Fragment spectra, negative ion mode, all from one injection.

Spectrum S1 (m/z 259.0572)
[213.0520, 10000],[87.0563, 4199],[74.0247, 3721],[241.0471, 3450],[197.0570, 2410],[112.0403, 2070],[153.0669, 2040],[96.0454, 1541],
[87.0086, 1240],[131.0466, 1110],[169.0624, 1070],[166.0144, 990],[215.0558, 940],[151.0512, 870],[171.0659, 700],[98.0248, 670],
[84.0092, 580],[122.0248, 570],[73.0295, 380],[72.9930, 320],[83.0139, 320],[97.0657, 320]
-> Ion formula C9H11N2O7-; adduct and structure open. Collision energy 27.5.
Peaks:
  m/z 241.0471 C9H9N2O6- (loss of H2O)
  m/z 213.0520 C8H9N2O5- (loss of CH2O2)
  m/z 197.0570 C8H9N2O4- (loss of CH2O3)
  m/z 171.0659 C8H11O4- (loss of CN2O3)
  m/z 169.0624 C7H9N2O3- (loss of C2H2O4)
  m/z 166.0144 C7H4NO4- (loss of C2H7NO3)
  m/z 153.0669 C7H9N2O2-
  m/z 151.0512 C7H7N2O2-
  m/z 131.0466 C4H7N2O3-
  m/z 122.0248 C6H4NO2-
  m/z 112.0403 C5H6NO2-
  m/z 98.0248 C4H4NO2-
  m/z 96.0454 C5H6NO-
  m/z 87.0563 C3H7N2O-
  m/z 87.0086 C3H3O3-
  m/z 84.0092 C3H2NO2-
  m/z 74.0247 C2H4NO2-

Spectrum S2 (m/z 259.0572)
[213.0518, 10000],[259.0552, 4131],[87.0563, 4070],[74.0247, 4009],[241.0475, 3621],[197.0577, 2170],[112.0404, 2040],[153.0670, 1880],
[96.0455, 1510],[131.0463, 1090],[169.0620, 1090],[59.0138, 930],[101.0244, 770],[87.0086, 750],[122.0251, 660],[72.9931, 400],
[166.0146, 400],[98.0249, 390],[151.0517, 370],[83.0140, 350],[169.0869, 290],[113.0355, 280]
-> Ion formula C9H11N2O7-; adduct and structure open. Collision energy 27.5.
Peaks:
  m/z 259.0552 C9H11N2O7- (precursor)
  m/z 241.0475 C9H9N2O6- (loss of H2O)
  m/z 213.0518 C8H9N2O5- (loss of CH2O2)
  m/z 197.0577 C8H9N2O4- (loss of CH2O3)
  m/z 169.0620 C7H9N2O3- (loss of C2H2O4)
  m/z 166.0146 C7H4NO4- (loss of C2H7NO3)
  m/z 153.0670 C7H9N2O2-
  m/z 131.0463 C4H7N2O3-
  m/z 122.0251 C6H4NO2-
  m/z 112.0404 C5H6NO2-
  m/z 101.0244 C4H5O3-
  m/z 96.0455 C5H6NO-
  m/z 87.0563 C3H7N2O-
  m/z 87.0086 C3H3O3-
  m/z 74.0247 C2H4NO2-
  m/z 72.9931 C2HO3-
  m/z 59.0138 C2H3O2-

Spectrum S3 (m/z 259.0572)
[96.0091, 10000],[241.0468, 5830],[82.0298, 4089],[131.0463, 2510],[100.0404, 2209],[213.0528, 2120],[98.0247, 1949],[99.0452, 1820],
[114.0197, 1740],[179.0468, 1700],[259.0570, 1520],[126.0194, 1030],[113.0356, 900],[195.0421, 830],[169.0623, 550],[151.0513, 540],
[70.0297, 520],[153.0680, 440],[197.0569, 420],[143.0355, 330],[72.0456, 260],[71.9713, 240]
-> Ion formula C9H11N2O7-; adduct and structure open. Collision energy 27.5.
Peaks:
  m/z 259.0570 C9H11N2O7- (precursor)
  m/z 241.0468 C9H9N2O6- (loss of H2O)
  m/z 213.0528 C8H9N2O5- (loss of CH2O2)
  m/z 197.0569 C8H9N2O4- (loss of CH2O3)
  m/z 195.0421 C8H7N2O4- (loss of CH2O2 + H2O)
  m/z 179.0468 C8H7N2O3- (loss of CH4O4)
  m/z 169.0623 C7H9N2O3- (loss of C2H2O4)
  m/z 153.0680 C7H9N2O2-
  m/z 151.0513 C7H7N2O2-
  m/z 131.0463 C4H7N2O3-
  m/z 126.0194 C5H4NO3-
  m/z 114.0197 C4H4NO3-
  m/z 113.0356 C4H5N2O2-
  m/z 100.0404 C4H6NO2-
  m/z 99.0452 C5H7O2-
  m/z 98.0247 C4H4NO2-
  m/z 96.0091 C4H2NO2-
  m/z 82.0298 C4H4NO-
  m/z 70.0297 C3H4NO-

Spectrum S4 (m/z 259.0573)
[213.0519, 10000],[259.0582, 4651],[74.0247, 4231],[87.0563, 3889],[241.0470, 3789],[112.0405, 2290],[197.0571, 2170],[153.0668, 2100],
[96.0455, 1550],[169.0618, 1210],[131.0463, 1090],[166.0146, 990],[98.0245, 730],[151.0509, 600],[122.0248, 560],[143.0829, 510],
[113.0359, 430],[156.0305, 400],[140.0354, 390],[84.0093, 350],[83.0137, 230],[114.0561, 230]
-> Ion formula C9H11N2O7-; adduct and structure open. Collision energy 27.5.
Peaks:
  m/z 259.0582 C9H11N2O7- (precursor)
  m/z 241.0470 C9H9N2O6- (loss of H2O)
  m/z 213.0519 C8H9N2O5- (loss of CH2O2)
  m/z 197.0571 C8H9N2O4- (loss of CH2O3)
  m/z 169.0618 C7H9N2O3- (loss of C2H2O4)
  m/z 166.0146 C7H4NO4- (loss of C2H7NO3)
  m/z 156.0305 C6H6NO4-
  m/z 153.0668 C7H9N2O2-
  m/z 151.0509 C7H7N2O2-
  m/z 143.0829 C6H11N2O2-
  m/z 131.0463 C4H7N2O3-
  m/z 122.0248 C6H4NO2-
  m/z 113.0359 C4H5N2O2-
  m/z 112.0405 C5H6NO2-
  m/z 98.0245 C4H4NO2-
  m/z 96.0455 C5H6NO-
  m/z 87.0563 C3H7N2O-
  m/z 74.0247 C2H4NO2-

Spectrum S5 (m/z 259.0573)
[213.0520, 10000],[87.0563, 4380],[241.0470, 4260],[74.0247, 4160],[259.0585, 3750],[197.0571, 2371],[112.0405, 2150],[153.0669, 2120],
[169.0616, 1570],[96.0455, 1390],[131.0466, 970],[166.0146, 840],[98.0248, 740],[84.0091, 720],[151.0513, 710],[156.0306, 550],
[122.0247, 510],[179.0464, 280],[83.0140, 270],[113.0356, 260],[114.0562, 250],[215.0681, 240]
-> Ion formula C9H11N2O7-; adduct and structure open. Collision energy 27.5.
Peaks:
  m/z 259.0585 C9H11N2O7- (precursor)
  m/z 241.0470 C9H9N2O6- (loss of H2O)
  m/z 213.0520 C8H9N2O5- (loss of CH2O2)
  m/z 197.0571 C8H9N2O4- (loss of CH2O3)
  m/z 169.0616 C7H9N2O3- (loss of C2H2O4)
  m/z 166.0146 C7H4NO4- (loss of C2H7NO3)
  m/z 156.0306 C6H6NO4-
  m/z 153.0669 C7H9N2O2-
  m/z 151.0513 C7H7N2O2-
  m/z 131.0466 C4H7N2O3-
  m/z 122.0247 C6H4NO2-
  m/z 112.0405 C5H6NO2-
  m/z 98.0248 C4H4NO2-
  m/z 96.0455 C5H6NO-
  m/z 87.0563 C3H7N2O-
  m/z 84.0091 C3H2NO2-
  m/z 74.0247 C2H4NO2-

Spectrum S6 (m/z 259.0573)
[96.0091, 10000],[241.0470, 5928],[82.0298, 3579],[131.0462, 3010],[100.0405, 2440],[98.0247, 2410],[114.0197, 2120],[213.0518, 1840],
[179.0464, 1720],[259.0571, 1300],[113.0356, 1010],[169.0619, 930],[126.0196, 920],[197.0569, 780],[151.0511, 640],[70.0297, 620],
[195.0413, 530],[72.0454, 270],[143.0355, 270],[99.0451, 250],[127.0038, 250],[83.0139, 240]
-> Ion formula C9H11N2O7-; adduct and structure open. Likely class: Carboxylic acids and derivatives. Collision energy 27.5.
Peaks:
  m/z 259.0571 C9H11N2O7- (precursor)
  m/z 241.0470 C9H9N2O6- (loss of H2O)
  m/z 213.0518 C8H9N2O5- (loss of CH2O2)
  m/z 197.0569 C8H9N2O4- (loss of CH2O3)
  m/z 195.0413 C8H7N2O4- (loss of CH2O2 + H2O)
  m/z 179.0464 C8H7N2O3- (loss of CH4O4)
  m/z 169.0619 C7H9N2O3- (loss of C2H2O4)
  m/z 151.0511 C7H7N2O2-
  m/z 131.0462 C4H7N2O3-
  m/z 126.0196 C5H4NO3-
  m/z 114.0197 C4H4NO3-
  m/z 113.0356 C4H5N2O2-
  m/z 100.0405 C4H6NO2-
  m/z 98.0247 C4H4NO2-
  m/z 96.0091 C4H2NO2-
  m/z 82.0298 C4H4NO-
  m/z 70.0297 C3H4NO-

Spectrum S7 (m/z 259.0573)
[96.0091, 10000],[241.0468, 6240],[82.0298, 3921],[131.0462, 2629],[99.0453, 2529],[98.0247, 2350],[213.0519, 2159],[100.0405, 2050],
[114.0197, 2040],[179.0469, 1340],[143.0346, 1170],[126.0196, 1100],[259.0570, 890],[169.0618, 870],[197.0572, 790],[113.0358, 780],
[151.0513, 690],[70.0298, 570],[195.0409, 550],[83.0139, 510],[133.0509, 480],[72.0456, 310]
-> Ion formula C9H11N2O7-; adduct and structure open. Collision energy 27.5.
Peaks:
  m/z 259.0570 C9H11N2O7- (precursor)
  m/z 241.0468 C9H9N2O6- (loss of H2O)
  m/z 213.0519 C8H9N2O5- (loss of CH2O2)
  m/z 197.0572 C8H9N2O4- (loss of CH2O3)
  m/z 195.0409 C8H7N2O4- (loss of CH2O2 + H2O)
  m/z 179.0469 C8H7N2O3- (loss of CH4O4)
  m/z 169.0618 C7H9N2O3- (loss of C2H2O4)
  m/z 151.0513 C7H7N2O2-
  m/z 143.0346 C6H7O4-
  m/z 131.0462 C4H7N2O3-
  m/z 126.0196 C5H4NO3-
  m/z 114.0197 C4H4NO3-
  m/z 113.0358 C4H5N2O2-
  m/z 100.0405 C4H6NO2-
  m/z 99.0453 C5H7O2-
  m/z 98.0247 C4H4NO2-
  m/z 96.0091 C4H2NO2-
  m/z 83.0139 C4H3O2-
  m/z 82.0298 C4H4NO-
  m/z 70.0298 C3H4NO-

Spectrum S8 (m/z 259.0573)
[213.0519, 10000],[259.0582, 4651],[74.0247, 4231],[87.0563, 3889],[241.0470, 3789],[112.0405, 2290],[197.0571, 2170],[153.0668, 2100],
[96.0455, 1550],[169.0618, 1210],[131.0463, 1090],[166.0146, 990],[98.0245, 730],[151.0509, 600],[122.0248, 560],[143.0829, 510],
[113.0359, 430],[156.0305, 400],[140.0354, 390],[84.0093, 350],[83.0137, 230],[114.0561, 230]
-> Ion formula C9H11N2O7-; adduct and structure open. Collision energy 27.5.
Peaks:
  m/z 259.0582 C9H11N2O7- (precursor)
  m/z 241.0470 C9H9N2O6- (loss of H2O)
  m/z 213.0519 C8H9N2O5- (loss of CH2O2)
  m/z 197.0571 C8H9N2O4- (loss of CH2O3)
  m/z 169.0618 C7H9N2O3- (loss of C2H2O4)
  m/z 166.0146 C7H4NO4- (loss of C2H7NO3)
  m/z 156.0305 C6H6NO4-
  m/z 153.0668 C7H9N2O2-
  m/z 151.0509 C7H7N2O2-
  m/z 143.0829 C6H11N2O2-
  m/z 131.0463 C4H7N2O3-
  m/z 122.0248 C6H4NO2-
  m/z 113.0359 C4H5N2O2-
  m/z 112.0405 C5H6NO2-
  m/z 98.0245 C4H4NO2-
  m/z 96.0455 C5H6NO-
  m/z 87.0563 C3H7N2O-
  m/z 74.0247 C2H4NO2-

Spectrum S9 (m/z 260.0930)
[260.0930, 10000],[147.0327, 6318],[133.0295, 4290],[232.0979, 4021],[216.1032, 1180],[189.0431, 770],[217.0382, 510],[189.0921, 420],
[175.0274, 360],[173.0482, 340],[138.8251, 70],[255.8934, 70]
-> Likely formula C14H15NO4 ([M-H]-, ion C14H14NO4-). Collision energy 27.5.
Peaks:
  m/z 260.0930 C14H14NO4- (precursor)
  m/z 232.0979 C13H14NO3- (loss of CO)
  m/z 216.1032 C13H14NO2- (loss of CO2)
  m/z 189.0921 C12H13O2- (loss of C2HNO2)
  m/z 189.0431 C10H7NO3-•
  m/z 147.0327 C8H5NO2-•
  m/z 133.0295 C8H5O2-

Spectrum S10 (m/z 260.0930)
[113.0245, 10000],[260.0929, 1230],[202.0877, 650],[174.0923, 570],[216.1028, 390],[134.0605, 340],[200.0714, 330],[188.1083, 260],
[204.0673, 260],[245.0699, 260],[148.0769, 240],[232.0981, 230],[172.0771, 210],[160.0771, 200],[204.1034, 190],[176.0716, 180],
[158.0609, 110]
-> Likely formula C14H15NO4 ([M-H]-, ion C14H14NO4-). Collision energy 27.5.
Peaks:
  m/z 260.0929 C14H14NO4- (precursor)
  m/z 202.0877 C12H12NO2- (loss of C2H2O2)
  m/z 174.0923 C11H12NO- (loss of C3H2O3)
  m/z 113.0245 C5H5O3-

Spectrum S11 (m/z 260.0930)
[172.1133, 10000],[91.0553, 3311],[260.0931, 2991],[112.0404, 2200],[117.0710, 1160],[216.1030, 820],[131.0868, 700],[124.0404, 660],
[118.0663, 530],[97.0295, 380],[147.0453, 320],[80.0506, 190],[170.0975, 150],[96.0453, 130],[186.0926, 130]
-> Likely formula C14H15NO4 ([M-H]-, ion C14H14NO4-). Collision energy 27.5.
Peaks:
  m/z 260.0931 C14H14NO4- (precursor)
  m/z 216.1030 C13H14NO2- (loss of CO2)
  m/z 172.1133 C12H14N- (loss of C2O4)
  m/z 131.0868 C10H11-
  m/z 124.0404 C6H6NO2-
  m/z 118.0663 C8H8N-
  m/z 117.0710 C9H9-
  m/z 112.0404 C5H6NO2-
  m/z 91.0553 C7H7-
Chance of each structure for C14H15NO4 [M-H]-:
  CC1=C(NC(Cc2ccccc2)C(=O)O)COC1=O (in silico): 0.18
  CC12NC(C(=O)O)C(c3ccccc3)C1COC2=O: 0.06
  other: 0.76

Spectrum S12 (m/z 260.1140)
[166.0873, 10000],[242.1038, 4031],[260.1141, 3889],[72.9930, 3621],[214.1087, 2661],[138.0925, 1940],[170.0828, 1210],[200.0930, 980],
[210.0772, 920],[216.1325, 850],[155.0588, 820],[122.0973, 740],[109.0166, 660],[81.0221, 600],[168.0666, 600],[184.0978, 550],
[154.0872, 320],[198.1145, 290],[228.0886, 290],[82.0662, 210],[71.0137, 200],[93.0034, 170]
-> Ion formula C11H18NO6-; adduct and structure open. Collision energy 27.5.
Peaks:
  m/z 260.1141 C11H18NO6- (precursor)
  m/z 242.1038 C11H16NO5- (loss of H2O)
  m/z 214.1087 C10H16NO4- (loss of CH2O2)
  m/z 210.0772 C10H12NO4- (loss of CH6O2)
  m/z 200.0930 C9H14NO4- (loss of C2H4O2)
  m/z 184.0978 C9H14NO3- (loss of C2H4O3)
  m/z 170.0828 C8H12NO3- (loss of C3H6O3)
  m/z 168.0666 C8H10NO3- (loss of C3H8O3)
  m/z 166.0873 C9H12NO2- (loss of C2H6O4)
  m/z 138.0925 C8H12NO-
  m/z 122.0973 C8H12N-
  m/z 72.9930 C2HO3-

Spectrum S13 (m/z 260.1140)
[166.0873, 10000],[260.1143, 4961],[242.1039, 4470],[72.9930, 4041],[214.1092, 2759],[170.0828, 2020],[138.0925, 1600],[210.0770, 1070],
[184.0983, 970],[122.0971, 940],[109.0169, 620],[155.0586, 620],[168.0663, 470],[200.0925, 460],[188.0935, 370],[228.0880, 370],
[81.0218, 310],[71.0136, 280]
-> Ion formula C11H18NO6-; adduct and structure open. Likely class: Carboxylic acids and derivatives. Collision energy 27.5.
Peaks:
  m/z 260.1143 C11H18NO6- (precursor)
  m/z 242.1039 C11H16NO5- (loss of H2O)
  m/z 214.1092 C10H16NO4- (loss of CH2O2)
  m/z 210.0770 C10H12NO4- (loss of CH6O2)
  m/z 200.0925 C9H14NO4- (loss of C2H4O2)
  m/z 184.0983 C9H14NO3- (loss of C2H4O3)
  m/z 170.0828 C8H12NO3- (loss of C3H6O3)
  m/z 168.0663 C8H10NO3- (loss of C3H8O3)
  m/z 166.0873 C9H12NO2- (loss of C2H6O4)
  m/z 138.0925 C8H12NO-
  m/z 122.0971 C8H12N-
  m/z 72.9930 C2HO3-

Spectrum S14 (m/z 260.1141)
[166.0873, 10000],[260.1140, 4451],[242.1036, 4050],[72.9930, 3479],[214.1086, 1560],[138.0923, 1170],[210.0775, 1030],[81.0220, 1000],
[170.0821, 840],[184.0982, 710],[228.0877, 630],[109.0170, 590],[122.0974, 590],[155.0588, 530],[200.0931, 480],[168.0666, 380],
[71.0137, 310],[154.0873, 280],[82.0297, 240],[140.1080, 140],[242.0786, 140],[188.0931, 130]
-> Ion formula C11H18NO6-; adduct and structure open. Collision energy 27.5.
Peaks:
  m/z 260.1140 C11H18NO6- (precursor)
  m/z 242.1036 C11H16NO5- (loss of H2O)
  m/z 228.0877 C10H14NO5- (loss of CH4O)
  m/z 214.1086 C10H16NO4- (loss of CH2O2)
  m/z 210.0775 C10H12NO4- (loss of CH6O2)
  m/z 200.0931 C9H14NO4- (loss of C2H4O2)
  m/z 184.0982 C9H14NO3- (loss of C2H4O3)
  m/z 170.0821 C8H12NO3- (loss of C3H6O3)
  m/z 166.0873 C9H12NO2- (loss of C2H6O4)
  m/z 138.0923 C8H12NO-
  m/z 122.0974 C8H12N-
  m/z 81.0220 C4H3NO-•
  m/z 72.9930 C2HO3-

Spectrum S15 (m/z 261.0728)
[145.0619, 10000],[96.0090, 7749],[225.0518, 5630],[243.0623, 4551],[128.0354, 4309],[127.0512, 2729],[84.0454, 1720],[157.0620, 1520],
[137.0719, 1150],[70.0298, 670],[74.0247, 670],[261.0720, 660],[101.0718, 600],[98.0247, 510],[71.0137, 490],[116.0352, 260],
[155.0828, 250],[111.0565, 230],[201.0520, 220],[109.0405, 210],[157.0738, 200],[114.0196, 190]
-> Likely formula C9H14N2O7 ([M-H]-, ion C9H13N2O7-). Collision energy 27.5.
Peaks:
  m/z 261.0720 C9H13N2O7- (precursor)
  m/z 243.0623 C9H11N2O6- (loss of H2O)
  m/z 225.0518 C9H9N2O5- (loss of 2 H2O)
  m/z 157.0620 C6H9N2O3-
  m/z 145.0619 C5H9N2O3-
  m/z 137.0719 C7H9N2O-
  m/z 128.0354 C5H6NO3-
  m/z 127.0512 C5H7N2O2-
  m/z 101.0718 C4H9N2O-
  m/z 98.0247 C4H4NO2-
  m/z 96.0090 C4H2NO2-
  m/z 84.0454 C4H6NO-
  m/z 74.0247 C2H4NO2-
  m/z 71.0137 C3H3O2-
  m/z 70.0298 C3H4NO-
Chance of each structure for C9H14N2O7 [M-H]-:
  NC(=O)CCC(NC(=O)CC(O)C(=O)O)C(=O)O (in silico): 0.09
  NC(=O)CCC(NC(=O)C(O)CC(=O)O)C(=O)O (in silico): 0.07
  other: 0.84

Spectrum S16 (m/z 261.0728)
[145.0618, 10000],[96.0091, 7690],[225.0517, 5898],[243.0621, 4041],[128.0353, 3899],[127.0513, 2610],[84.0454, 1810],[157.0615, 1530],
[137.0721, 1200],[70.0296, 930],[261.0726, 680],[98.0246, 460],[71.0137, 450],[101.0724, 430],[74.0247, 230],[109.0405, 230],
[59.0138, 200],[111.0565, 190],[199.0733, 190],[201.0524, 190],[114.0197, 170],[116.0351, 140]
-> Likely formula C9H14N2O7 ([M-H]-, ion C9H13N2O7-). Collision energy 27.5.
Peaks:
  m/z 261.0726 C9H13N2O7- (precursor)
  m/z 243.0621 C9H11N2O6- (loss of H2O)
  m/z 225.0517 C9H9N2O5- (loss of 2 H2O)
  m/z 157.0615 C6H9N2O3-
  m/z 145.0618 C5H9N2O3-
  m/z 137.0721 C7H9N2O-
  m/z 128.0353 C5H6NO3-
  m/z 127.0513 C5H7N2O2-
  m/z 101.0724 C4H9N2O-
  m/z 98.0246 C4H4NO2-
  m/z 96.0091 C4H2NO2-
  m/z 84.0454 C4H6NO-
  m/z 71.0137 C3H3O2-
  m/z 70.0296 C3H4NO-
Chance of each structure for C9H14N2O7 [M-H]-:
  NC(=O)CCC(NC(=O)CC(O)C(=O)O)C(=O)O (in silico): 0.09
  NC(=O)CCC(NC(=O)C(O)CC(=O)O)C(=O)O (in silico): 0.07
  other: 0.84

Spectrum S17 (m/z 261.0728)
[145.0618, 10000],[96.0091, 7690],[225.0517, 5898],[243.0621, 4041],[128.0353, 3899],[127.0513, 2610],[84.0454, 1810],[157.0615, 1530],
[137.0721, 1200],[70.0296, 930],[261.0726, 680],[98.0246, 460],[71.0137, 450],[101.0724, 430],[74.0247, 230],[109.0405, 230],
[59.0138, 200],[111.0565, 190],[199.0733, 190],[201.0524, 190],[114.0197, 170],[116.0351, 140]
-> Likely formula C9H14N2O7 ([M-H]-, ion C9H13N2O7-). Collision energy 27.5.
Peaks:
  m/z 261.0726 C9H13N2O7- (precursor)
  m/z 243.0621 C9H11N2O6- (loss of H2O)
  m/z 225.0517 C9H9N2O5- (loss of 2 H2O)
  m/z 157.0615 C6H9N2O3-
  m/z 145.0618 C5H9N2O3-
  m/z 137.0721 C7H9N2O-
  m/z 128.0353 C5H6NO3-
  m/z 127.0513 C5H7N2O2-
  m/z 101.0724 C4H9N2O-
  m/z 98.0246 C4H4NO2-
  m/z 96.0091 C4H2NO2-
  m/z 84.0454 C4H6NO-
  m/z 71.0137 C3H3O2-
  m/z 70.0296 C3H4NO-
Chance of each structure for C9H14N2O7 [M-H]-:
  NC(=O)CCC(NC(=O)CC(O)C(=O)O)C(=O)O (in silico): 0.09
  NC(=O)CCC(NC(=O)C(O)CC(=O)O)C(=O)O (in silico): 0.07
  other: 0.84

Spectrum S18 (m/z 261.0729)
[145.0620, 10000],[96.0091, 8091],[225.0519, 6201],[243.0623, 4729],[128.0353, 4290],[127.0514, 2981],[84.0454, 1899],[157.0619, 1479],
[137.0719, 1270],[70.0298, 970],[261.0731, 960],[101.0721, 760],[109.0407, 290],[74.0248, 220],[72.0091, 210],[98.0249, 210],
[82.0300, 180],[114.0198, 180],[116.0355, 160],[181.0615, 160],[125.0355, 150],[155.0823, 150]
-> Likely formula C9H14N2O7 ([M-H]-, ion C9H13N2O7-). Collision energy 27.5.
Peaks:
  m/z 261.0731 C9H13N2O7- (precursor)
  m/z 243.0623 C9H11N2O6- (loss of H2O)
  m/z 225.0519 C9H9N2O5- (loss of 2 H2O)
  m/z 157.0619 C6H9N2O3-
  m/z 145.0620 C5H9N2O3-
  m/z 137.0719 C7H9N2O-
  m/z 128.0353 C5H6NO3-
  m/z 127.0514 C5H7N2O2-
  m/z 101.0721 C4H9N2O-
  m/z 96.0091 C4H2NO2-
  m/z 84.0454 C4H6NO-
  m/z 70.0298 C3H4NO-
Chance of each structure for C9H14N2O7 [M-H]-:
  NC(=O)CCC(NC(=O)CC(O)C(=O)O)C(=O)O (in silico): 0.09
  NC(=O)CCC(NC(=O)C(O)CC(=O)O)C(=O)O (in silico): 0.07
  other: 0.84

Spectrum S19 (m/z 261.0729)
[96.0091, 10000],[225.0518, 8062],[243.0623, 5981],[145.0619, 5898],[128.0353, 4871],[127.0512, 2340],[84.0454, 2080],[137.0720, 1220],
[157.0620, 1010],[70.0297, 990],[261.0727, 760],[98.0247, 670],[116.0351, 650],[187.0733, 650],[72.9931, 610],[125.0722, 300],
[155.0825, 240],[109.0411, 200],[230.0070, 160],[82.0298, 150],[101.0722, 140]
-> Likely formula C9H14N2O7 ([M-H]-, ion C9H13N2O7-). Likely class: Carboxylic acids and derivatives. Collision energy 27.5.
Peaks:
  m/z 261.0727 C9H13N2O7- (precursor)
  m/z 243.0623 C9H11N2O6- (loss of H2O)
  m/z 225.0518 C9H9N2O5- (loss of 2 H2O)
  m/z 187.0733 C7H11N2O4- (loss of C2H2O3)
  m/z 157.0620 C6H9N2O3-
  m/z 145.0619 C5H9N2O3-
  m/z 137.0720 C7H9N2O-
  m/z 128.0353 C5H6NO3-
  m/z 127.0512 C5H7N2O2-
  m/z 116.0351 C4H6NO3-
  m/z 98.0247 C4H4NO2-
  m/z 96.0091 C4H2NO2-
  m/z 84.0454 C4H6NO-
  m/z 72.9931 C2HO3-
  m/z 70.0297 C3H4NO-
Chance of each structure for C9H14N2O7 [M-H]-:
  NC(=O)CCC(NC(=O)CC(O)C(=O)O)C(=O)O (in silico): 0.09
  NC(=O)CCC(NC(=O)C(O)CC(=O)O)C(=O)O (in silico): 0.07
  other: 0.84

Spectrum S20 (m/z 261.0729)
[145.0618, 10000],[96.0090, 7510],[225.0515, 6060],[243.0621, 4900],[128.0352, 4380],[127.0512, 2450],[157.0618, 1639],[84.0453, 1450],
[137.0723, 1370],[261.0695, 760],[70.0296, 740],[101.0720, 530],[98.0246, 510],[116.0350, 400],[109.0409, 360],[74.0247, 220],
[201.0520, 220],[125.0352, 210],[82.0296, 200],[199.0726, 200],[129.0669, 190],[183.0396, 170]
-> Likely formula C9H14N2O7 ([M-H]-, ion C9H13N2O7-). Collision energy 27.5.
Peaks:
  m/z 243.0621 C9H11N2O6- (loss of H2O)
  m/z 225.0515 C9H9N2O5- (loss of 2 H2O)
  m/z 157.0618 C6H9N2O3-
  m/z 145.0618 C5H9N2O3-
  m/z 137.0723 C7H9N2O-
  m/z 128.0352 C5H6NO3-
  m/z 127.0512 C5H7N2O2-
  m/z 116.0350 C4H6NO3-
  m/z 101.0720 C4H9N2O-
  m/z 98.0246 C4H4NO2-
  m/z 96.0090 C4H2NO2-
  m/z 84.0453 C4H6NO-
  m/z 70.0296 C3H4NO-
Chance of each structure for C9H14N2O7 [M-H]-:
  NC(=O)CCC(NC(=O)CC(O)C(=O)O)C(=O)O (in silico): 0.09
  NC(=O)CCC(NC(=O)C(O)CC(=O)O)C(=O)O (in silico): 0.07
  other: 0.84

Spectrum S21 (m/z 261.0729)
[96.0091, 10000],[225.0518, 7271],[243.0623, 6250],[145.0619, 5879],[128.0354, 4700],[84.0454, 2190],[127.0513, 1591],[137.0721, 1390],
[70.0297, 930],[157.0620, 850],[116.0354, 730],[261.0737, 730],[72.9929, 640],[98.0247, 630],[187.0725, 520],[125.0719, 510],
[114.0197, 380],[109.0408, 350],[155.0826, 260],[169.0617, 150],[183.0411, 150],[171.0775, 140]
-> Likely formula C9H14N2O7 ([M-H]-, ion C9H13N2O7-). Collision energy 27.5.
Peaks:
  m/z 261.0737 C9H13N2O7- (precursor)
  m/z 243.0623 C9H11N2O6- (loss of H2O)
  m/z 225.0518 C9H9N2O5- (loss of 2 H2O)
  m/z 187.0725 C7H11N2O4- (loss of C2H2O3)
  m/z 157.0620 C6H9N2O3-
  m/z 145.0619 C5H9N2O3-
  m/z 137.0721 C7H9N2O-
  m/z 128.0354 C5H6NO3-
  m/z 127.0513 C5H7N2O2-
  m/z 125.0719 C6H9N2O-
  m/z 116.0354 C4H6NO3-
  m/z 98.0247 C4H4NO2-
  m/z 96.0091 C4H2NO2-
  m/z 84.0454 C4H6NO-
  m/z 72.9929 C2HO3-
  m/z 70.0297 C3H4NO-
Chance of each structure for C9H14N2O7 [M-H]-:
  NC(=O)CCC(NC(=O)CC(O)C(=O)O)C(=O)O (in silico): 0.09
  NC(=O)CCC(NC(=O)C(O)CC(=O)O)C(=O)O (in silico): 0.07
  other: 0.84

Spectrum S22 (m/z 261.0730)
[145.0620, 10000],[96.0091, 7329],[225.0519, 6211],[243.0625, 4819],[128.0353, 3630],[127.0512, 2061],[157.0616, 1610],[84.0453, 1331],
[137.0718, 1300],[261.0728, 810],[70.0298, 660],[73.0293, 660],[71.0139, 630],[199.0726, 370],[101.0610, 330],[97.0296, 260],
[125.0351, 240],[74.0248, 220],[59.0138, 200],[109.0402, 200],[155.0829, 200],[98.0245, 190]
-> Likely formula C9H14N2O7 ([M-H]-, ion C9H13N2O7-). Likely class: Carboxylic acids and derivatives. Collision energy 27.5.
Peaks:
  m/z 261.0728 C9H13N2O7- (precursor)
  m/z 243.0625 C9H11N2O6- (loss of H2O)
  m/z 225.0519 C9H9N2O5- (loss of 2 H2O)
  m/z 157.0616 C6H9N2O3-
  m/z 145.0620 C5H9N2O3-
  m/z 137.0718 C7H9N2O-
  m/z 128.0353 C5H6NO3-
  m/z 127.0512 C5H7N2O2-
  m/z 96.0091 C4H2NO2-
  m/z 84.0453 C4H6NO-
  m/z 73.0293 C3H5O2-
  m/z 71.0139 C3H3O2-
  m/z 70.0298 C3H4NO-
Chance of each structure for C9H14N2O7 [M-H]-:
  NC(=O)CCC(NC(=O)CC(O)C(=O)O)C(=O)O (in silico): 0.09
  NC(=O)CCC(NC(=O)C(O)CC(=O)O)C(=O)O (in silico): 0.07
  other: 0.84

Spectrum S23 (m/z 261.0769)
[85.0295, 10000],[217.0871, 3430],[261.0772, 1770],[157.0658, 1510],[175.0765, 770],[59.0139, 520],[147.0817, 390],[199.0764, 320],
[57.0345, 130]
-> Likely formula C14H14O5 ([M-H]-, ion C14H13O5-). Collision energy 27.5.
Peaks:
  m/z 261.0772 C14H13O5- (precursor)
  m/z 217.0871 C13H13O3- (loss of CO2)
  m/z 175.0765 C11H11O2- (loss of C3H2O3)
  m/z 157.0658 C11H9O-
  m/z 85.0295 C4H5O2-
  m/z 59.0139 C2H3O2-
Chance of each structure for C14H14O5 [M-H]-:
  CC(=O)C1(C)OC2(C)OC(=O)C1(c1ccccc1)O2: 0.09
  5-acetyl-2-(3,4-dioxopentyl)benzoic acid, CC(=O)C(=O)CCc1ccc(C(C)=O)cc1C(=O)O: 0.03
  other: 0.88

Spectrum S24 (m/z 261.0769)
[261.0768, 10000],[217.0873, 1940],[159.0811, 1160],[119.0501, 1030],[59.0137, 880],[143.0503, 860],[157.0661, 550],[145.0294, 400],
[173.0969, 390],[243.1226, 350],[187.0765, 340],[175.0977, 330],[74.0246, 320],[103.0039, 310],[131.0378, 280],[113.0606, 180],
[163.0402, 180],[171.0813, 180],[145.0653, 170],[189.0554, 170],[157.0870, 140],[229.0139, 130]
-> Likely formula C14H14O5 ([M-H]-, ion C14H13O5-). Collision energy 27.5.
Peaks:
  m/z 261.0768 C14H13O5- (precursor)
  m/z 217.0873 C13H13O3- (loss of CO2)
  m/z 189.0554 C11H9O3- (loss of C3H4O2)
  m/z 187.0765 C12H11O2- (loss of C2H2O3)
  m/z 173.0969 C12H13O- (loss of C2O4)
  m/z 171.0813 C12H11O- (loss of C2H2O4)
  m/z 163.0402 C9H7O3- (loss of C5H6O2)
  m/z 159.0811 C11H11O-
  m/z 157.0661 C11H9O-
  m/z 145.0653 C10H9O-
  m/z 145.0294 C9H5O2-
  m/z 143.0503 C10H7O-
  m/z 119.0501 C8H7O-
  m/z 113.0606 C6H9O2-
  m/z 103.0039 C3H3O4-
  m/z 59.0137 C2H3O2-

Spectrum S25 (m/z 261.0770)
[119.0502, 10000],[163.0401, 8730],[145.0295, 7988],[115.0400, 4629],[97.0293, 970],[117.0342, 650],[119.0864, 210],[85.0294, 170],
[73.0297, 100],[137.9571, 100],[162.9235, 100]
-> Ion formula C14H13O5-; adduct and structure open. Likely class: Cinnamic acids and derivatives. Collision energy 27.5.
Peaks:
  m/z 163.0401 C9H7O3- (loss of C5H6O2)
  m/z 145.0295 C9H5O2-
  m/z 119.0502 C8H7O-
  m/z 117.0342 C8H5O-
  m/z 115.0400 C5H7O3-
  m/z 97.0293 C5H5O2-

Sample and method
Species named by the depositors: Coptis chinensis
Instrument: Q Exactive
Project: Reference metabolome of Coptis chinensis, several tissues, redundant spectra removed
